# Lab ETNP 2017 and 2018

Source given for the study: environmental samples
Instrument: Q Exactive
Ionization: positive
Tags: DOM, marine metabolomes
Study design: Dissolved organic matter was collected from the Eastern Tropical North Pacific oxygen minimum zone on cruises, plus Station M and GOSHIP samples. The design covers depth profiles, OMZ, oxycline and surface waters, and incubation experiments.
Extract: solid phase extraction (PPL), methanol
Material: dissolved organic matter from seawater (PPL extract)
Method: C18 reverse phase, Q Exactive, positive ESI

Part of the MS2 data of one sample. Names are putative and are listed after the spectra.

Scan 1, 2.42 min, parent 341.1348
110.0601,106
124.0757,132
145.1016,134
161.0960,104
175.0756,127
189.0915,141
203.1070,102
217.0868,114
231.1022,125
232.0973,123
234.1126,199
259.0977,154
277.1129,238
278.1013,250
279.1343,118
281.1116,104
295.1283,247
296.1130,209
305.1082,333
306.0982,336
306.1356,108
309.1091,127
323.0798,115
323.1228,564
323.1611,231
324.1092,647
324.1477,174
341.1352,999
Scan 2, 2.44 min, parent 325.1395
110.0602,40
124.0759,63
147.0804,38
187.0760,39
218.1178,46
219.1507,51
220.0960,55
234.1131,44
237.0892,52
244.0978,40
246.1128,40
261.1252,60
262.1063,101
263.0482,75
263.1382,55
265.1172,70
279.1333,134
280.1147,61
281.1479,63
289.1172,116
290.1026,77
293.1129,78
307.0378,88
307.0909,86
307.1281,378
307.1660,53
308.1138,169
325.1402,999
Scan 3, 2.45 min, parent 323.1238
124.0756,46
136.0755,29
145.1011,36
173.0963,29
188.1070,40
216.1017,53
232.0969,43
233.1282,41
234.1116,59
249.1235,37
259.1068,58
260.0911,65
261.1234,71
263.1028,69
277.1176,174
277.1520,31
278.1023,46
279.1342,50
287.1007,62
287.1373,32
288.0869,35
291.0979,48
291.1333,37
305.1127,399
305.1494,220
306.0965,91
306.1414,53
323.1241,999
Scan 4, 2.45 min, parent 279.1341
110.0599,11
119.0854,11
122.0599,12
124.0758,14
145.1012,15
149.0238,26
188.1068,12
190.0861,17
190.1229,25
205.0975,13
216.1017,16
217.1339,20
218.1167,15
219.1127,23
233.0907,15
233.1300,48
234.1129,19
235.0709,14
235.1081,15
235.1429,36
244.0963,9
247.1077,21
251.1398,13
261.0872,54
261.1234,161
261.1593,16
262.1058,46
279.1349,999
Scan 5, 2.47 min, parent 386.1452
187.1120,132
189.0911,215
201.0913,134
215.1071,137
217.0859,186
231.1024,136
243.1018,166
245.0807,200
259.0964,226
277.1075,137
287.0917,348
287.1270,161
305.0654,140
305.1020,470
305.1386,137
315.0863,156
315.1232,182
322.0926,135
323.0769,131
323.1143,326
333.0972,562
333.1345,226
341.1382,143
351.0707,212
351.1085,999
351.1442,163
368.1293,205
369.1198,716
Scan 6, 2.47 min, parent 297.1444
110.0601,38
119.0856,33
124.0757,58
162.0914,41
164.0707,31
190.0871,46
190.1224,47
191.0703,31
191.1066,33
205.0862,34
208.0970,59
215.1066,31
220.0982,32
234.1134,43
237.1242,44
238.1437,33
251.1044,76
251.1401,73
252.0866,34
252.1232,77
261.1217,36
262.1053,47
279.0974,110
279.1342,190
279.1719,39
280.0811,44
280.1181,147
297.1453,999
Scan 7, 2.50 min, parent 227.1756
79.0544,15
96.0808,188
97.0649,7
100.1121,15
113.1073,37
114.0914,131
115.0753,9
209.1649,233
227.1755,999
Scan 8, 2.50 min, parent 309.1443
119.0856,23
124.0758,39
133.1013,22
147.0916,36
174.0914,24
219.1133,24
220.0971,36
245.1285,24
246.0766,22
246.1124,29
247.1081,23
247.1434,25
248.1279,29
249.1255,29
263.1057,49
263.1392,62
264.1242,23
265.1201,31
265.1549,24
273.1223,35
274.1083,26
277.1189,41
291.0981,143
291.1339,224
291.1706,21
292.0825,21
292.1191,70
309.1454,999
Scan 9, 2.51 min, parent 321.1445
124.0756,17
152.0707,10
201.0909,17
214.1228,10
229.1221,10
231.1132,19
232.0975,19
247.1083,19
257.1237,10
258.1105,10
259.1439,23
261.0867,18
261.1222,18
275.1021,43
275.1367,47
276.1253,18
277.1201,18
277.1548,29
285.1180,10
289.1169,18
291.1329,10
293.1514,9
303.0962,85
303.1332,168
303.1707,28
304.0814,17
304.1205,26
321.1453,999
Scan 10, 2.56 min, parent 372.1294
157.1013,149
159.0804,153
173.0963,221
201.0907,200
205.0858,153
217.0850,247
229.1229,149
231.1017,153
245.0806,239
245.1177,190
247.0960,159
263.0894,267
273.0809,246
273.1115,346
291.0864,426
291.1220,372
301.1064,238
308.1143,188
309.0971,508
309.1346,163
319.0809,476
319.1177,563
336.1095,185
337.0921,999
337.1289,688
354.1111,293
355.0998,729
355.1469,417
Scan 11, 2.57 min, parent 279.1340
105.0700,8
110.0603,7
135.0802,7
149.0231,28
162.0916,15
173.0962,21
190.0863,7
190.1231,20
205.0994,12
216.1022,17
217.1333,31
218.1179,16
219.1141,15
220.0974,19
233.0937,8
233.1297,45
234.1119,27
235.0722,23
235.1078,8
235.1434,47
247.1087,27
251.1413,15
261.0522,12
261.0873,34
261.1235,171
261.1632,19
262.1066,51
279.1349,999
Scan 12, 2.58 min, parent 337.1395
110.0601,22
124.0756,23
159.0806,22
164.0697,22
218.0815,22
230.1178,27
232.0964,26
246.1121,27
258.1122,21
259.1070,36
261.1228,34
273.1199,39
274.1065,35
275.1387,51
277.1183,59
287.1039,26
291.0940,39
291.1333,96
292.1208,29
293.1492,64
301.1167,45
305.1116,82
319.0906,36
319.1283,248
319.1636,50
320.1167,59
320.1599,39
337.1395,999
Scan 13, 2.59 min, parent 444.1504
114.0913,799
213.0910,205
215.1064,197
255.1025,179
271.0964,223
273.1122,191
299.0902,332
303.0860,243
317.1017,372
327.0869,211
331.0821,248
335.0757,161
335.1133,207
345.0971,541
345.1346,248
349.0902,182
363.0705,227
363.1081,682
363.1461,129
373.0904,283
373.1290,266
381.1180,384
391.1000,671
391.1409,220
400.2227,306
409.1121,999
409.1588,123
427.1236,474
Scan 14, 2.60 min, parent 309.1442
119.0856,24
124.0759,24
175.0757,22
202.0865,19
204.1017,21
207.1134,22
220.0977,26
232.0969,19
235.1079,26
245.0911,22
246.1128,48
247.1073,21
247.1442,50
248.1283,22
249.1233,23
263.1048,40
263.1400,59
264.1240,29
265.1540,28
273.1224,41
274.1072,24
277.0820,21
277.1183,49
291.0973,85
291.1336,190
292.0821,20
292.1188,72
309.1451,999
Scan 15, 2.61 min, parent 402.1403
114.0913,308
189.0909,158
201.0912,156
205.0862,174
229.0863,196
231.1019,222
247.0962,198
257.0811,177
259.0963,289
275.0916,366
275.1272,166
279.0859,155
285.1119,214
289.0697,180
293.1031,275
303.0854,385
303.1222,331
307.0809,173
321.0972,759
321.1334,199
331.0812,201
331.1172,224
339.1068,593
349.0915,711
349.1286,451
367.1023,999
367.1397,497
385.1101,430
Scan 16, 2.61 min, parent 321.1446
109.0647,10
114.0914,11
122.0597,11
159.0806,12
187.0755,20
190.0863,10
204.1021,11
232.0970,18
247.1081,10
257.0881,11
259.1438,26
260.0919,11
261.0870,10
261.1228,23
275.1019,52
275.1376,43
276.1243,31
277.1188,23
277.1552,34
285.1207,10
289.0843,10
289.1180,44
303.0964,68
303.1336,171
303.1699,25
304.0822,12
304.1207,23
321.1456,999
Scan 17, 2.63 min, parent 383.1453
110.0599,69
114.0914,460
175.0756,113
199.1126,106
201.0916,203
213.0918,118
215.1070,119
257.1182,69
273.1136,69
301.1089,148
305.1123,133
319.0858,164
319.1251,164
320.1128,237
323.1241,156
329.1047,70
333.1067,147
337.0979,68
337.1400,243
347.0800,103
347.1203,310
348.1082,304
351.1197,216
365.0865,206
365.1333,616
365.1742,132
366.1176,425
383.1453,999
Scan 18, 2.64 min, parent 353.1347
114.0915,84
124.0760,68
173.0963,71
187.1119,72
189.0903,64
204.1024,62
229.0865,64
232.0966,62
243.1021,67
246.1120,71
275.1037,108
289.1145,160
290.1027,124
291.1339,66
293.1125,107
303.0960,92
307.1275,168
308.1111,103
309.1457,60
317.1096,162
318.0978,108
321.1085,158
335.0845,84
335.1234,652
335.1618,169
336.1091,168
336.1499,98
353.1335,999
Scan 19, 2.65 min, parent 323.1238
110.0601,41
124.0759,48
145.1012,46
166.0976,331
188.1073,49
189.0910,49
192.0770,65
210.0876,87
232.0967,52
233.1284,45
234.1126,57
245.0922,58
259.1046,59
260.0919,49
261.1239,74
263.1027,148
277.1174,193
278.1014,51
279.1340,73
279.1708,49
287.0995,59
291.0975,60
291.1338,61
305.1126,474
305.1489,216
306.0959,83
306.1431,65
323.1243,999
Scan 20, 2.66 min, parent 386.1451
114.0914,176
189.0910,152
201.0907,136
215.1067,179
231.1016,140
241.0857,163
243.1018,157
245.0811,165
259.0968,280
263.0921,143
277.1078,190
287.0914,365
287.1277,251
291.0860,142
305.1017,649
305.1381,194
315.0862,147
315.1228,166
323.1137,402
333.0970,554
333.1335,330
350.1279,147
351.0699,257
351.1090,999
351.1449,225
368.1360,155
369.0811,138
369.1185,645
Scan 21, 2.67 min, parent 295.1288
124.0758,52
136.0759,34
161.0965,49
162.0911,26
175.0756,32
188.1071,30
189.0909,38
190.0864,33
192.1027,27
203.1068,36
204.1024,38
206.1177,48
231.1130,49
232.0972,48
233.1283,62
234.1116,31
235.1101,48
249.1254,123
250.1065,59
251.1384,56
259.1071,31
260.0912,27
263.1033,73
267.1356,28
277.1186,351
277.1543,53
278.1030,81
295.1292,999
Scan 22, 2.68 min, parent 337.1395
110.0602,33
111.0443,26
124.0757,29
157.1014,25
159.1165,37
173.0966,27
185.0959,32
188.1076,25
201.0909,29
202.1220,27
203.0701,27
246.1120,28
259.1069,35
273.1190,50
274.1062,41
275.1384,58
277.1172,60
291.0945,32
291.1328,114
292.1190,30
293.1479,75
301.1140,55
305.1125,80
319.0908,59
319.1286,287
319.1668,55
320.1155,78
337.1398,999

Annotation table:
1 (341.1348): Composition C15H21N2O7+; not identified further.
Fragment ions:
- 110.0601 = C6H8NO+
- 124.0757 = C7H10NO+
- 145.1016 = C11H13+
- 161.0960 = C11H13O+
- 175.0756 = C11H11O2+
- 189.0915 = C12H13O2+
- 203.1070 = C13H15O2+
- 217.0868 = C13H13O3+
- 231.1022 = C14H15O3+
- 232.0973 = C13H14NO3+
- 234.1126 = C13H16NO3+
- 278.1013 = C14H16NO5+ (loss of CH5NO2)
- 279.1343 = C14H19N2O4+ (loss of CH2O3)
- 295.1283 = C14H19N2O5+ (loss of CH2O2)
- 296.1130 = C14H18NO6+ (loss of CH3NO)
- 306.0982 = C15H16NO6+ (loss of H2O + NH3)
- 309.1091 = C14H17N2O6+ (loss of CH4O)
- 323.1228 = C15H19N2O6+ (loss of H2O)
- 324.1092 = C15H18NO7+ (loss of NH3)
- 341.1352 = C15H21N2O7+ (precursor)
2 (325.1395): Composition C15H21N2O6+; not identified further.
Fragment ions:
- 110.0602 = C6H8NO+
- 124.0759 = C7H10NO+
- 147.0804 = C10H11O+
- 187.0760 = C12H11O2+
- 218.1178 = C13H16NO2+
- 220.0960 = C12H14NO3+
- 234.1131 = C13H16NO3+ (loss of C2H5NO3)
- 244.0978 = C14H14NO3+ (loss of CH7NO3)
- 246.1128 = C14H16NO3+ (loss of CH5NO3)
- 262.1063 = C14H16NO4+ (loss of CH5NO2)
- 263.1382 = C14H19N2O3+ (loss of CH2O3)
- 265.1172 = C13H17N2O4+ (loss of C2H4O2)
- 279.1333 = C14H19N2O4+ (loss of CH2O2)
- 289.1172 = C15H17N2O4+ (loss of 2 H2O)
- 290.1026 = C15H16NO5+ (loss of H2O + NH3)
- 293.1129 = C14H17N2O5+ (loss of CH4O)
- 307.1281 = C15H19N2O5+ (loss of H2O)
- 308.1138 = C15H18NO6+ (loss of NH3)
- 325.1402 = C15H21N2O6+ (precursor)
3 (323.1238): Composition C15H19N2O6+; not identified further.
Fragment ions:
- 124.0756 = C7H10NO+
- 136.0755 = C8H10NO+
- 145.1011 = C11H13+
- 173.0963 = C12H13O+
- 188.1070 = C12H14NO+
- 216.1017 = C13H14NO2+
- 232.0969 = C13H14NO3+ (loss of C2H5NO3)
- 233.1282 = C13H17N2O2+ (loss of C2H2O4)
- 234.1116 = C13H16NO3+ (loss of C2H3NO3)
- 249.1235 = C13H17N2O3+ (loss of C2H2O3)
- 259.1068 = C14H15N2O3+ (loss of CH2O2 + H2O)
- 260.0911 = C14H14NO4+ (loss of CH5NO2)
- 261.1234 = C14H17N2O3+ (loss of CH2O3)
- 263.1028 = C13H15N2O4+ (loss of C2H4O2)
- 277.1176 = C14H17N2O4+ (loss of CH2O2)
- 278.1023 = C14H16NO5+ (loss of CH3NO)
- 279.1342 = C14H19N2O4+ (loss of CO2)
- 288.0869 = C15H14NO5+ (loss of H2O + NH3)
- 291.0979 = C14H15N2O5+ (loss of CH4O)
- 305.1127 = C15H17N2O5+ (loss of H2O)
- 306.0965 = C15H16NO6+ (loss of NH3)
- 323.1241 = C15H19N2O6+ (precursor)
4 (279.1341): Composition C14H19N2O4+; not identified further.
Fragment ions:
- 110.0599 = C6H8NO+
- 119.0854 = C9H11+
- 122.0599 = C7H8NO+
- 124.0758 = C7H10NO+
- 145.1012 = C11H13+
- 149.0238 = C8H5O3+
- 188.1068 = C12H14NO+ (loss of C2H5NO3)
- 190.0861 = C11H12NO2+ (loss of C3H7NO2)
- 190.1229 = C12H16NO+ (loss of C2H3NO3)
- 205.0975 = C11H13N2O2+ (loss of C3H6O2)
- 216.1017 = C13H14NO2+ (loss of CH5NO2)
- 217.1339 = C13H17N2O+ (loss of CH2O3)
- 218.1167 = C13H16NO2+ (loss of CH3NO2)
- 219.1127 = C12H15N2O2+ (loss of C2H4O2)
- 234.1129 = C13H16NO3+ (loss of CH3NO)
- 235.0709 = C11H11N2O4+ (loss of C3H8)
- 235.1081 = C12H15N2O3+ (loss of C2H4O)
- 244.0963 = C14H14NO3+ (loss of H2O + NH3)
- 247.1077 = C13H15N2O3+ (loss of CH4O)
- 251.1398 = C13H19N2O3+ (loss of CO)
- 261.1234 = C14H17N2O3+ (loss of H2O)
- 279.1349 = C14H19N2O4+ (precursor)
5 (386.1452): Ion C17H24NO9+, likely [M+NH4]+ of C17H20O9; structure open.
Fragment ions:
- 187.1120 = C13H15O+
- 189.0911 = C12H13O2+
- 201.0913 = C13H13O2+
- 215.1071 = C14H15O2+
- 217.0859 = C13H13O3+
- 231.1024 = C14H15O3+
- 243.1018 = C15H15O3+
- 245.0807 = C14H13O4+
- 259.0964 = C15H15O4+
- 277.1075 = C15H17O5+
- 287.0917 = C16H15O5+ (loss of CH9NO4)
- 305.0654 = C15H13O7+ (loss of C2H11NO2)
- 305.1020 = C16H17O6+ (loss of CH7NO3)
- 315.0863 = C17H15O6+ (loss of H9NO3)
- 322.0926 = C15H16NO7+ (loss of C2H8O2)
- 323.0769 = C15H15O8+ (loss of C2H9NO)
- 333.0972 = C17H17O7+ (loss of 2 H2O + NH3)
- 351.1085 = C17H19O8+ (loss of H2O + NH3)
- 369.1198 = C17H21O9+ (loss of NH3)
6 (297.1444): Composition C14H21N2O5+; not identified further.
Fragment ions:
- 110.0601 = C6H8NO+
- 119.0856 = C9H11+
- 124.0757 = C7H10NO+
- 162.0914 = C10H12NO+
- 164.0707 = C9H10NO2+
- 190.0871 = C11H12NO2+
- 190.1224 = C12H16NO+
- 191.0703 = C11H11O3+
- 191.1066 = C12H15O2+
- 205.0862 = C12H13O3+ (loss of C2H8N2O2)
- 208.0970 = C11H14NO3+ (loss of C3H7NO2)
- 234.1134 = C13H16NO3+ (loss of CH5NO2)
- 237.1242 = C12H17N2O3+ (loss of C2H4O2)
- 238.1437 = C13H20NO3+ (loss of CHNO2)
- 251.1401 = C13H19N2O3+ (loss of CH2O2)
- 252.0866 = C12H14NO5+ (loss of C2H7N)
- 252.1232 = C13H18NO4+ (loss of CH3NO)
- 279.1342 = C14H19N2O4+ (loss of H2O)
- 280.1181 = C14H18NO5+ (loss of NH3)
- 297.1453 = C14H21N2O5+ (precursor)
7 (227.1756): Composition C12H23N2O2+; not identified further.
Fragment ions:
- 79.0544 = C6H7+
- 96.0808 = C6H10N+
- 100.1121 = C6H14N+
- 113.1073 = C6H13N2+
- 114.0914 = C6H12NO+
- 209.1649 = C12H21N2O+ (loss of H2O)
- 227.1755 = C12H23N2O2+ (precursor)
8 (309.1443): Composition C15H21N2O5+; not identified further.
Fragment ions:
- 119.0856 = C9H11+
- 124.0758 = C7H10NO+
- 133.1013 = C10H13+
- 147.0916 = C9H11N2+
- 174.0914 = C11H12NO+
- 219.1133 = C12H15N2O2+ (loss of C3H6O3)
- 220.0971 = C12H14NO3+ (loss of C3H7NO2)
- 245.1285 = C14H17N2O2+ (loss of CH2O2 + H2O)
- 246.0766 = C13H12NO4+ (loss of C2H9NO)
- 246.1124 = C14H16NO3+ (loss of CH5NO2)
- 247.1081 = C13H15N2O3+ (loss of C2H6O2)
- 247.1434 = C14H19N2O2+ (loss of CH2O3)
- 248.1279 = C14H18NO3+ (loss of CH3NO2)
- 263.1392 = C14H19N2O3+ (loss of CH2O2)
- 264.1242 = C14H18NO4+ (loss of CH3NO)
- 265.1549 = C14H21N2O3+ (loss of CO2)
- 273.1223 = C15H17N2O3+ (loss of 2 H2O)
- 274.1083 = C15H16NO4+ (loss of H2O + NH3)
- 277.1189 = C14H17N2O4+ (loss of CH4O)
- 291.1339 = C15H19N2O4+ (loss of H2O)
- 292.1191 = C15H18NO5+ (loss of NH3)
- 309.1454 = C15H21N2O5+ (precursor)
9 (321.1445): Composition C16H21N2O5+; not identified further.
Fragment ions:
- 124.0756 = C7H10NO+
- 152.0707 = C8H10NO2+
- 201.0909 = C13H13O2+
- 214.1228 = C14H16NO+
- 229.1221 = C15H17O2+ (loss of CH4N2O3)
- 231.1132 = C13H15N2O2+ (loss of C3H6O3)
- 232.0975 = C13H14NO3+ (loss of C3H7NO2)
- 247.1083 = C13H15N2O3+ (loss of C3H6O2)
- 259.1439 = C15H19N2O2+ (loss of CH2O3)
- 261.0867 = C13H13N2O4+ (loss of C3H8O)
- 275.1021 = C14H15N2O4+ (loss of C2H6O)
- 277.1548 = C15H21N2O3+ (loss of CO2)
- 291.1329 = C15H19N2O4+ (loss of CH2O)
- 303.1332 = C16H19N2O4+ (loss of H2O)
- 321.1453 = C16H21N2O5+ (precursor)
10 (372.1294): Composition C16H22NO9+; not identified further.
Fragment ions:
- 157.1013 = C12H13+
- 159.0804 = C11H11O+
- 173.0963 = C12H13O+
- 201.0907 = C13H13O2+
- 205.0858 = C12H13O3+
- 217.0850 = C13H13O3+
- 229.1229 = C15H17O2+
- 231.1017 = C14H15O3+
- 245.0806 = C14H13O4+
- 245.1177 = C15H17O3+
- 247.0960 = C14H15O4+
- 291.0864 = C15H15O6+ (loss of CH7NO3)
- 308.1143 = C15H18NO6+ (loss of CH2O2 + H2O)
- 309.0971 = C15H17O7+ (loss of CH5NO2)
- 319.0809 = C16H15O7+ (loss of 2 H2O + NH3)
- 336.1095 = C16H18NO7+ (loss of 2 H2O)
- 337.0921 = C16H17O8+ (loss of H2O + NH3)
11 (279.1340): Composition C14H19N2O4+; not identified further.
Fragment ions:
- 105.0700 = C8H9+
- 110.0603 = C6H8NO+
- 135.0802 = C9H11O+
- 149.0231 = C8H5O3+
- 162.0916 = C10H12NO+
- 173.0962 = C12H13O+
- 190.0863 = C11H12NO2+ (loss of C3H7NO2)
- 190.1231 = C12H16NO+ (loss of C2H3NO3)
- 216.1022 = C13H14NO2+ (loss of CH5NO2)
- 217.1333 = C13H17N2O+ (loss of CH2O3)
- 218.1179 = C13H16NO2+ (loss of CH3NO2)
- 220.0974 = C12H14NO3+ (loss of C2H5NO)
- 234.1119 = C13H16NO3+ (loss of CH3NO)
- 235.0722 = C11H11N2O4+ (loss of C3H8)
- 235.1078 = C12H15N2O3+ (loss of C2H4O)
- 235.1434 = C13H19N2O2+ (loss of CO2)
- 247.1087 = C13H15N2O3+ (loss of CH4O)
- 261.1235 = C14H17N2O3+ (loss of H2O)
- 262.1066 = C14H16NO4+ (loss of NH3)
- 279.1349 = C14H19N2O4+ (precursor)
12 (337.1395): Composition C16H21N2O6+; not identified further.
Fragment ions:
- 110.0601 = C6H8NO+
- 124.0756 = C7H10NO+
- 159.0806 = C11H11O+
- 164.0697 = C9H10NO2+
- 218.0815 = C12H12NO3+
- 230.1178 = C14H16NO2+
- 232.0964 = C13H14NO3+
- 246.1121 = C14H16NO3+ (loss of C2H5NO3)
- 258.1122 = C15H16NO3+ (loss of CH5NO3)
- 259.1070 = C14H15N2O3+ (loss of C2H6O3)
- 261.1228 = C14H17N2O3+ (loss of C2H4O3)
- 273.1199 = C12H19NO6+•
- 274.1065 = C15H16NO4+ (loss of CH5NO2)
- 275.1387 = C15H19N2O3+ (loss of CH2O3)
- 277.1183 = C14H17N2O4+ (loss of C2H4O2)
- 287.1039 = C15H15N2O4+ (loss of CH6O2)
- 291.1333 = C15H19N2O4+ (loss of CH2O2)
- 293.1492 = C15H21N2O4+ (loss of CO2)
- 319.1283 = C16H19N2O5+ (loss of H2O)
- 337.1395 = C16H21N2O6+ (precursor)
13 (444.1504): Composition C19H26NO11+; not identified further.
Fragment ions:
- 213.0910 = C14H13O2+
- 215.1064 = C14H15O2+
- 255.1025 = C16H15O3+
- 271.0964 = C16H15O4+
- 273.1122 = C16H17O4+
- 299.0902 = C17H15O5+
- 303.0860 = C16H15O6+
- 317.1017 = C17H17O6+
- 327.0869 = C18H15O6+
- 331.0821 = C17H15O7+
- 335.0757 = C16H15O8+
- 335.1133 = C17H19O7+
- 345.0971 = C18H17O7+ (loss of CH9NO4)
- 363.0705 = C17H15O9+ (loss of C2H11NO2)
- 363.1081 = C18H19O8+ (loss of CH7NO3)
- 373.0904 = C19H17O8+ (loss of H9NO3)
- 381.1180 = C18H21O9+ (loss of CH5NO2)
- 409.1121 = C19H21O10+ (loss of H2O + NH3)
- 427.1236 = C19H23O11+ (loss of NH3)
14 (309.1442): Composition C15H21N2O5+; not identified further.
Fragment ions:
- 119.0856 = C9H11+
- 124.0759 = C7H10NO+
- 175.0757 = C11H11O2+
- 202.0865 = C12H12NO2+
- 204.1017 = C12H14NO2+
- 207.1134 = C11H15N2O2+
- 220.0977 = C12H14NO3+ (loss of C3H7NO2)
- 232.0969 = C13H14NO3+ (loss of C2H7NO2)
- 235.1079 = C12H15N2O3+ (loss of C3H6O2)
- 245.0911 = C13H13N2O3+ (loss of C2H8O2)
- 246.1128 = C14H16NO3+ (loss of CH5NO2)
- 247.1073 = C13H15N2O3+ (loss of C2H6O2)
- 247.1442 = C14H19N2O2+ (loss of CH2O3)
- 248.1283 = C14H18NO3+ (loss of CH3NO2)
- 249.1233 = C13H17N2O3+ (loss of C2H4O2)
- 263.1400 = C14H19N2O3+ (loss of CH2O2)
- 264.1240 = C14H18NO4+ (loss of CH3NO)
- 265.1540 = C14H21N2O3+ (loss of CO2)
- 273.1224 = C15H17N2O3+ (loss of 2 H2O)
- 274.1072 = C15H16NO4+ (loss of H2O + NH3)
- 277.1183 = C14H17N2O4+ (loss of CH4O)
- 291.1336 = C15H19N2O4+ (loss of H2O)
- 292.1188 = C15H18NO5+ (loss of NH3)
- 309.1451 = C15H21N2O5+ (precursor)
15 (402.1403): Composition C17H24NO10+; not identified further.
Fragment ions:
- 189.0909 = C12H13O2+
- 201.0912 = C13H13O2+
- 205.0862 = C12H13O3+
- 229.0863 = C14H13O3+
- 231.1019 = C14H15O3+
- 247.0962 = C14H15O4+
- 257.0811 = C15H13O4+
- 259.0963 = C15H15O4+
- 275.0916 = C15H15O5+
- 275.1272 = C16H19O4+
- 279.0859 = C14H15O6+
- 289.0697 = C15H13O6+
- 293.1031 = C15H17O6+
- 303.0854 = C16H15O6+ (loss of CH9NO4)
- 307.0809 = C15H15O7+ (loss of C2H9NO3)
- 321.0972 = C16H17O7+ (loss of CH7NO3)
- 331.0812 = C17H15O7+ (loss of H9NO3)
- 339.1068 = C16H19O8+ (loss of CH5NO2)
- 349.0915 = C17H17O8+ (loss of 2 H2O + NH3)
- 367.1023 = C17H19O9+ (loss of H2O + NH3)
16 (321.1446): Composition C16H21N2O5+; not identified further.
Fragment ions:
- 109.0647 = C7H9O+
- 114.0914 = C6H12NO+
- 122.0597 = C7H8NO+
- 159.0806 = C11H11O+
- 187.0755 = C12H11O2+
- 190.0863 = C11H12NO2+
- 204.1021 = C12H14NO2+
- 232.0970 = C13H14NO3+ (loss of C3H7NO2)
- 247.1081 = C13H15N2O3+ (loss of C3H6O2)
- 259.1438 = C15H19N2O2+ (loss of CH2O3)
- 260.0919 = C14H14NO4+ (loss of C2H7NO)
- 261.0870 = C13H13N2O4+ (loss of C3H8O)
- 261.1228 = C14H17N2O3+ (loss of C2H4O2)
- 275.1019 = C14H15N2O4+ (loss of C2H6O)
- 276.1243 = C15H18NO4+ (loss of CH3NO)
- 277.1188 = C14H17N2O4+ (loss of C2H4O)
- 277.1552 = C15H21N2O3+ (loss of CO2)
- 289.1180 = C15H17N2O4+ (loss of CH4O)
- 303.1336 = C16H19N2O4+ (loss of H2O)
- 321.1456 = C16H21N2O5+ (precursor)
17 (383.1453): Best ion formula, uncertain: C17H23N2O8+.
Fragment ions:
- 110.0599 = C6H8NO+
- 114.0914 = C6H12NO+
- 175.0756 = C11H11O2+
- 199.1126 = C14H15O+
- 201.0916 = C13H13O2+
- 213.0918 = C14H13O2+
- 215.1070 = C14H15O2+
- 257.1182 = C16H17O3+
- 273.1136 = C16H17O4+
- 305.1123 = C15H17N2O5+ (loss of C2H6O3)
- 319.1251 = C13H21NO8+•
- 320.1128 = C16H18NO6+ (loss of CH5NO2)
- 323.1241 = C15H19N2O6+ (loss of C2H4O2)
- 333.1067 = C16H17N2O6+ (loss of CH6O2)
- 337.1400 = C16H21N2O6+ (loss of CH2O2)
- 348.1082 = C17H18NO7+ (loss of H2O + NH3)
- 351.1197 = C16H19N2O7+ (loss of CH4O)
- 365.1333 = C17H21N2O7+ (loss of H2O)
- 366.1176 = C17H20NO8+ (loss of NH3)
- 383.1453 = C17H23N2O8+ (precursor)
18 (353.1347): Best ion formula, uncertain: C16H21N2O7+.
Fragment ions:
- 114.0915 = C6H12NO+
- 124.0760 = C7H10NO+
- 173.0963 = C12H13O+
- 187.1119 = C13H15O+
- 189.0903 = C12H13O2+
- 204.1024 = C12H14NO2+
- 229.0865 = C14H13O3+
- 232.0966 = C13H14NO3+
- 243.1021 = C15H15O3+
- 246.1120 = C14H16NO3+
- 275.1037 = C14H15N2O4+ (loss of C2H6O3)
- 289.1145 = C12H19NO7+•
- 290.1027 = C15H16NO5+ (loss of CH5NO2)
- 291.1339 = C15H19N2O4+ (loss of CH2O3)
- 293.1125 = C14H17N2O5+ (loss of C2H4O2)
- 307.1275 = C15H19N2O5+ (loss of CH2O2)
- 309.1457 = C15H21N2O5+ (loss of CO2)
- 318.0978 = C16H16NO6+ (loss of H2O + NH3)
- 321.1085 = C15H17N2O6+ (loss of CH4O)
- 335.1234 = C16H19N2O6+ (loss of H2O)
- 336.1091 = C16H18NO7+ (loss of NH3)
- 353.1335 = C16H21N2O7+ (precursor)
19 (323.1238): Composition C15H19N2O6+; not identified further.
Fragment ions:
- 110.0601 = C6H8NO+
- 124.0759 = C7H10NO+
- 145.1012 = C11H13+
- 188.1073 = C12H14NO+
- 189.0910 = C12H13O2+
- 232.0967 = C13H14NO3+ (loss of C2H5NO3)
- 233.1284 = C13H17N2O2+ (loss of C2H2O4)
- 234.1126 = C13H16NO3+ (loss of C2H3NO3)
- 245.0922 = C13H13N2O3+ (loss of C2H6O3)
- 259.1046 = C11H17NO6+•
- 260.0919 = C14H14NO4+ (loss of CH5NO2)
- 261.1239 = C14H17N2O3+ (loss of CH2O3)
- 263.1027 = C13H15N2O4+ (loss of C2H4O2)
- 277.1174 = C14H17N2O4+ (loss of CH2O2)
- 278.1014 = C14H16NO5+ (loss of CH3NO)
- 279.1340 = C14H19N2O4+ (loss of CO2)
- 291.0975 = C14H15N2O5+ (loss of CH4O)
- 305.1126 = C15H17N2O5+ (loss of H2O)
- 306.0959 = C15H16NO6+ (loss of NH3)
- 323.1243 = C15H19N2O6+ (precursor)
20 (386.1451): Ion C17H24NO9+, likely [M+NH4]+ of C17H20O9; structure open.
Fragment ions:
- 189.0910 = C12H13O2+
- 201.0907 = C13H13O2+
- 215.1067 = C14H15O2+
- 231.1016 = C14H15O3+
- 241.0857 = C15H13O3+
- 243.1018 = C15H15O3+
- 245.0811 = C14H13O4+
- 259.0968 = C15H15O4+
- 263.0921 = C14H15O5+
- 277.1078 = C15H17O5+
- 287.0914 = C16H15O5+ (loss of CH9NO4)
- 291.0860 = C15H15O6+ (loss of C2H9NO3)
- 305.1017 = C16H17O6+ (loss of CH7NO3)
- 315.0862 = C17H15O6+ (loss of H9NO3)
- 323.1137 = C16H19O7+ (loss of CH5NO2)
- 333.0970 = C17H17O7+ (loss of 2 H2O + NH3)
- 351.1090 = C17H19O8+ (loss of H2O + NH3)
- 369.1185 = C17H21O9+ (loss of NH3)
21 (295.1288): Composition C14H19N2O5+; not identified further.
Fragment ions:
- 124.0758 = C7H10NO+
- 136.0759 = C8H10NO+
- 161.0965 = C11H13O+
- 162.0911 = C10H12NO+
- 175.0756 = C11H11O2+
- 188.1071 = C12H14NO+
- 189.0909 = C12H13O2+
- 190.0864 = C11H12NO2+
- 192.1027 = C11H14NO2+
- 203.1068 = C13H15O2+ (loss of CH4N2O3)
- 204.1024 = C12H14NO2+ (loss of C2H5NO3)
- 206.1177 = C12H16NO2+ (loss of C2H3NO3)
- 231.1130 = C13H15N2O2+ (loss of CH2O2 + H2O)
- 232.0972 = C13H14NO3+ (loss of CH5NO2)
- 233.1283 = C13H17N2O2+ (loss of CH2O3)
- 234.1116 = C13H16NO3+ (loss of CH3NO2)
- 250.1065 = C13H16NO4+ (loss of CH3NO)
- 251.1384 = C13H19N2O3+ (loss of CO2)
- 259.1071 = C14H15N2O3+ (loss of 2 H2O)
- 260.0912 = C14H14NO4+ (loss of H2O + NH3)
- 263.1033 = C13H15N2O4+ (loss of CH4O)
- 277.1186 = C14H17N2O4+ (loss of H2O)
- 278.1030 = C14H16NO5+ (loss of NH3)
- 295.1292 = C14H19N2O5+ (precursor)
22 (337.1395): Best ion formula, uncertain: C16H21N2O6+.
Fragment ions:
- 110.0602 = C6H8NO+
- 111.0443 = C6H7O2+
- 124.0757 = C7H10NO+
- 157.1014 = C12H13+
- 159.1165 = C12H15+
- 173.0966 = C12H13O+
- 185.0959 = C13H13O+
- 188.1076 = C12H14NO+
- 201.0909 = C13H13O2+
- 202.1220 = C13H16NO+
- 203.0701 = C12H11O3+
- 246.1120 = C14H16NO3+ (loss of C2H5NO3)
- 259.1069 = C14H15N2O3+ (loss of C2H6O3)
- 274.1062 = C15H16NO4+ (loss of CH5NO2)
- 275.1384 = C15H19N2O3+ (loss of CH2O3)
- 277.1172 = C14H17N2O4+ (loss of C2H4O2)
- 291.1328 = C15H19N2O4+ (loss of CH2O2)
- 292.1190 = C15H18NO5+ (loss of CH3NO)
- 305.1125 = C15H17N2O5+ (loss of CH4O)
- 319.1286 = C16H19N2O5+ (loss of H2O)
- 337.1398 = C16H21N2O6+ (precursor)
